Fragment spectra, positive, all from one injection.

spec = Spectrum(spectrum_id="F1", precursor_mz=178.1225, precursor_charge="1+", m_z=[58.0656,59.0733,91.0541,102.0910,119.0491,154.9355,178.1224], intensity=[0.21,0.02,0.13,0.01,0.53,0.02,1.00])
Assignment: Composition C11H16NO+; not identified further. Class: Benzene and substituted derivatives. Retention 0.3 min.
Chance of each structure for C11H16NO [M]+: 0.34 (3-formylphenyl)methyl-trimethylazanium, C[N+](C)(C)Cc1cccc(C=O)c1; 0.27 (2-formylphenyl)methyl-trimethylazanium, C[N+](C)(C)Cc1ccccc1C=O; 0.16 trimethyl(phenacyl)azanium, C[N+](C)(C)CC(=O)c1ccccc1; 0.04 (4-formylphenyl)methyl-trimethylazanium, C[N+](C)(C)Cc1ccc(C=O)cc1; 0.19 none of these

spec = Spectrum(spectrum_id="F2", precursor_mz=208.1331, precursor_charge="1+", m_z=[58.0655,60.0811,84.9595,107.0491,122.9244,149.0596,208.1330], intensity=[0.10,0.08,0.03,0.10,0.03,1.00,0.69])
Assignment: Composition C12H18NO2+; not identified further. Retention 0.3 min.

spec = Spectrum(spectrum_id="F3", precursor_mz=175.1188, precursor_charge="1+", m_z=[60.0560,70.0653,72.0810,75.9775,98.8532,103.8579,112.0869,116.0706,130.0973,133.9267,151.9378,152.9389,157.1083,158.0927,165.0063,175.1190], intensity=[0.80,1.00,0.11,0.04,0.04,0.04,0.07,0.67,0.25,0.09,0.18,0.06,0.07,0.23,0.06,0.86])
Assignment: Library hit: Arginine; C6H14N4O2; [M+H]+; NC(N)=NCCCC(N)C(=O)O. Retention 0.3 min.

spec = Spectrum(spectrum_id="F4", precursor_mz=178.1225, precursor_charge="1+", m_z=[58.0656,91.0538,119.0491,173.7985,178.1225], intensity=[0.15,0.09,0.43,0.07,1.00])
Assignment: Composition C11H16NO+; not identified further. Class: Benzene and substituted derivatives. Retention 1.0 min.
Chance of each structure for C11H16NO [M]+: 0.34 (3-formylphenyl)methyl-trimethylazanium, C[N+](C)(C)Cc1cccc(C=O)c1; 0.27 (2-formylphenyl)methyl-trimethylazanium, C[N+](C)(C)Cc1ccccc1C=O; 0.16 trimethyl(phenacyl)azanium, C[N+](C)(C)CC(=O)c1ccccc1; 0.04 (4-formylphenyl)methyl-trimethylazanium, C[N+](C)(C)Cc1ccc(C=O)cc1; 0.19 none of these

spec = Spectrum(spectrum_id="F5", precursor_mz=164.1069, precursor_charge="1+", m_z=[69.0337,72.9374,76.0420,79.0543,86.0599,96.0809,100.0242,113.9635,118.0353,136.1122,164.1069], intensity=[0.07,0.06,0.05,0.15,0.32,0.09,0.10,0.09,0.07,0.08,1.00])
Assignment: Composition C10H14NO+; not identified further. Retention 2.6 min.

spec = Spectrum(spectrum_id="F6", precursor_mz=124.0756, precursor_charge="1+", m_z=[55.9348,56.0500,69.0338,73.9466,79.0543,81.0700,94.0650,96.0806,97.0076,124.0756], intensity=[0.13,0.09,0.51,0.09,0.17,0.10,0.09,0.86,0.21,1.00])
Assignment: Composition C7H10NO+; not identified further. Retention 2.6 min.

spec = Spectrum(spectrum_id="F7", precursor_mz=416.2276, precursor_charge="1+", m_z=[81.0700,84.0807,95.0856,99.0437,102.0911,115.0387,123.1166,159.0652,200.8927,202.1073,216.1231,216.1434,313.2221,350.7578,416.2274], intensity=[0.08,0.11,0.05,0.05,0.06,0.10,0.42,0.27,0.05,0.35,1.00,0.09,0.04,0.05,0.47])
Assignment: Composition C20H34NO8+; not identified further. Retention 2.7 min.

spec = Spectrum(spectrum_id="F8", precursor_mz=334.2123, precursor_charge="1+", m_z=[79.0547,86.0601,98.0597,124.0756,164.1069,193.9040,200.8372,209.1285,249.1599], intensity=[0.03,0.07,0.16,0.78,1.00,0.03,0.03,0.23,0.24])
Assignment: Ion C18H28N3O3+, likely [M+H]+ of C18H27N3O3; structure open. Retention 2.8 min.
Chance of each structure for C18H27N3O3 [M+H]+: 0.07 O=C1CCCN1C=CCC(CCN1CCCC1=O)N1CCCC1=O (in silico); 0.03 O=C1CCCN1C1CC(N2CCCC2=O)CC(N2CCCC2=O)C1 (in silico); 0.90 none of these

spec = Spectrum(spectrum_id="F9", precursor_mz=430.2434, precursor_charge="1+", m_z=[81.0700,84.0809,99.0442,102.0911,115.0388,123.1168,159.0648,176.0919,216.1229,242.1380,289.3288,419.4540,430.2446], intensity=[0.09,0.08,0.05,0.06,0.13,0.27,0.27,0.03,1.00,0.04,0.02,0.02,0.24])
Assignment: Composition C21H36NO8+; not identified further. Retention 3.1 min.

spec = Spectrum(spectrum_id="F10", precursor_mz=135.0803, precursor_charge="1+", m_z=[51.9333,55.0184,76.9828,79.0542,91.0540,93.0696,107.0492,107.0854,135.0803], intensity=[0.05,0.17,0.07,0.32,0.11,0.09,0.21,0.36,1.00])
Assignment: Composition C9H11O+; not identified further. Retention 3.3 min.

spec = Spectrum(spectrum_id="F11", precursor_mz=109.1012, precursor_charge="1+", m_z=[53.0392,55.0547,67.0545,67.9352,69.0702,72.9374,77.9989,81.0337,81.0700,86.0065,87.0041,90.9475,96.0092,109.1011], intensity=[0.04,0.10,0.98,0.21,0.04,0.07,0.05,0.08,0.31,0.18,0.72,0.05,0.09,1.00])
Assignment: Composition C8H13+; not identified further. Retention 3.5 min.

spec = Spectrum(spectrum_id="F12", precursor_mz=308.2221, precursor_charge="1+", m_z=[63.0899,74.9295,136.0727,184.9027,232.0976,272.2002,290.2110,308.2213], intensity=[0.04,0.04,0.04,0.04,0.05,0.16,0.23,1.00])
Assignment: Composition C18H30NO3+; not identified further. Retention 3.6 min.
Chance of each structure for C18H29NO3 [M+H]+: 0.11 1-hydroxy-12-(5-hydroxy-6-methylpyridin-2-yl)dodecan-6-one, Cc1nc(CCCCCCC(=O)CCCCCO)ccc1O; 0.89 none of these

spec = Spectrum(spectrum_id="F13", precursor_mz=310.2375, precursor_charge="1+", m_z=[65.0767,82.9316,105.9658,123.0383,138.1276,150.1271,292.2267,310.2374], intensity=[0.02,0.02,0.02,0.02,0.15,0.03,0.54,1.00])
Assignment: Composition C18H32NO3+; not identified further. Retention 3.8 min.

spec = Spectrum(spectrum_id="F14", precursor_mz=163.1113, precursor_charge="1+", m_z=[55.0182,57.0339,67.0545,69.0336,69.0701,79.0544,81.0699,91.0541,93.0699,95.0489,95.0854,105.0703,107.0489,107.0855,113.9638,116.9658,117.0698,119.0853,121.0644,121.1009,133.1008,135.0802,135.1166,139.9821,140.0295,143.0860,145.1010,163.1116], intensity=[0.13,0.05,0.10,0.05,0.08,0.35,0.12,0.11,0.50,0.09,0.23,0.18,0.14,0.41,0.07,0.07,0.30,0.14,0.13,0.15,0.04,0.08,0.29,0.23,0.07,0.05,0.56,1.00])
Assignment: Composition C11H15O+; not identified further. Retention 3.9 min.

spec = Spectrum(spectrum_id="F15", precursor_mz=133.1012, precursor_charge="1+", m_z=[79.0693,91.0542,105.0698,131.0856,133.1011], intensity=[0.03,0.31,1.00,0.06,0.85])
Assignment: Composition C10H13+; not identified further. Retention 4.0 min.

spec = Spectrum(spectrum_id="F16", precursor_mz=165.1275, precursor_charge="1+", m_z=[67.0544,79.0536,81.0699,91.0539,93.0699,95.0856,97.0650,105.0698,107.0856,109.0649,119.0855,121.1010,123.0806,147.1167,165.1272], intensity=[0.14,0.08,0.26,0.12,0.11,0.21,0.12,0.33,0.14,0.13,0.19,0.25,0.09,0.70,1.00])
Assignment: Composition C11H17O+; not identified further. Retention 4.1 min.

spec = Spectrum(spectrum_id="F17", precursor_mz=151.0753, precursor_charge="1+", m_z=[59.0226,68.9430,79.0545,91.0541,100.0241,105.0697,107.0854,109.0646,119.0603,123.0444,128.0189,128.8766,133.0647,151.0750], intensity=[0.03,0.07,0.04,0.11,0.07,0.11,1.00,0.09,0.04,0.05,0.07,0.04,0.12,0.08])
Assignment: Ion C9H11O2+, likely [M+H]+ of C9H10O2; structure open. Class: Benzene and substituted derivatives. Retention 4.2 min.
Chance of each structure for C9H10O2 [M+H]+: 0.23 3,4-Dimethylbenzoic acid, Cc1ccc(C(=O)O)cc1C; 0.09 Hydrocinnamic acid, O=C(O)CCc1ccccc1; 0.08 3,5-dimethylbenzoic acid, Cc1cc(C)cc(C(=O)O)c1; 0.07 2,3-dimethylbenzoic acid, Cc1cccc(C(=O)O)c1C; 0.05 2,4-dimethylbenzoic acid, Cc1ccc(C(=O)O)c(C)c1; 0.48 none of these

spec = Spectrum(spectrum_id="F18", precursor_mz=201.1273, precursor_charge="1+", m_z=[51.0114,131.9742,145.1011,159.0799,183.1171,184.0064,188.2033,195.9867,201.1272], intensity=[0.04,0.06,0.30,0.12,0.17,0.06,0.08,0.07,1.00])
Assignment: Composition C14H17O+; not identified further. Retention 4.3 min.
Chance of each structure: 0.25 3-(3,6-dimethyl-2,3-dihydro-1H-inden-5-yl)prop-2-enal, Cc1cc2c(cc1C=CC=O)C(C)CC2 as [M+H]+; 0.20 Pterosin B, Cc1cc2c(c(C)c1CCO)C(=O)C(C)C2 as [M+H-H2O]+; 0.08 2,4-dimethyl-3,5,6,7-tetrahydro-2H-s-indacen-1-one, Cc1c2c(cc3c1CC(C)C3=O)CCC2 as [M+H]+; 0.47 none of these

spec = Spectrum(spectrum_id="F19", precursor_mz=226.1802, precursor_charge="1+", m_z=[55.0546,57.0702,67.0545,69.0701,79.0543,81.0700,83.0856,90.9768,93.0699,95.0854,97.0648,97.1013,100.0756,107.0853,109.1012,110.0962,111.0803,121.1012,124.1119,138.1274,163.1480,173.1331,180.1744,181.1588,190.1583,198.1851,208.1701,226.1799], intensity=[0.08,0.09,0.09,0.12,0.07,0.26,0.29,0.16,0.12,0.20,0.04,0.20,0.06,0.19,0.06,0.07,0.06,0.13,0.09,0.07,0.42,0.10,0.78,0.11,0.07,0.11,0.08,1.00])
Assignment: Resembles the [M+H-H2O]+ spectrum of FA 13:1;O2 (m/z 227.1642); the precursor differs by +HN -O. 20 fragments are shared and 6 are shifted. That gives C13H24NO2+. Reads as O replaced by NH (such as acid to amide). The formula is firmer than the structure. Retention 4.4 min.

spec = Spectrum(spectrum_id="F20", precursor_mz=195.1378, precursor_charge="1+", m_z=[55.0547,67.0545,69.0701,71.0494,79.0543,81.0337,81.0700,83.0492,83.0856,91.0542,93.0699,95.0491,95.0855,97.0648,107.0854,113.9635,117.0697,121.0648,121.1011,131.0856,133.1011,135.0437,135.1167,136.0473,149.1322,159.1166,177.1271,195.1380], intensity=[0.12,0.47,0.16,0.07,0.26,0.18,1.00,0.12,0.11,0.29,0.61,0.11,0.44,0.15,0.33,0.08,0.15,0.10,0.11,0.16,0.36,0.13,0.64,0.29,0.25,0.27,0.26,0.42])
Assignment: Composition C12H19O2+; not identified further. Retention 4.4 min.

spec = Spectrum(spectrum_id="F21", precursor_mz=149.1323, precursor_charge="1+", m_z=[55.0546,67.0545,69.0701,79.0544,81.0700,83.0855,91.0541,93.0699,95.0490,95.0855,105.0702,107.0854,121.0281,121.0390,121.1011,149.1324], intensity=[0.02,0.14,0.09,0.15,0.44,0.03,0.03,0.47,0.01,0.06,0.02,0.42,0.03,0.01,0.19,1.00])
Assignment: Composition C11H17+; not identified further. Retention 4.4 min.

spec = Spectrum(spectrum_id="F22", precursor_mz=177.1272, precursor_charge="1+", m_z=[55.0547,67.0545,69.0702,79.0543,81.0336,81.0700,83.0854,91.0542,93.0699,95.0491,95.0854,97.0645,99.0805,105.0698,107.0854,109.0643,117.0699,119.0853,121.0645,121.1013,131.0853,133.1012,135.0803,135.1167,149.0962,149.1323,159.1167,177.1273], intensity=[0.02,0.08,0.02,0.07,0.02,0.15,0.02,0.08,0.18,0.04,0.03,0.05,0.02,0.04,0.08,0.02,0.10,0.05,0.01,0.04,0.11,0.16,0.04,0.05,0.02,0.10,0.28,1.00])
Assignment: Composition C12H17O+; not identified further. Retention 4.4 min.

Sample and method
Source given for the study: environmental samples
Mass spectrometer: Q Exactive
Method: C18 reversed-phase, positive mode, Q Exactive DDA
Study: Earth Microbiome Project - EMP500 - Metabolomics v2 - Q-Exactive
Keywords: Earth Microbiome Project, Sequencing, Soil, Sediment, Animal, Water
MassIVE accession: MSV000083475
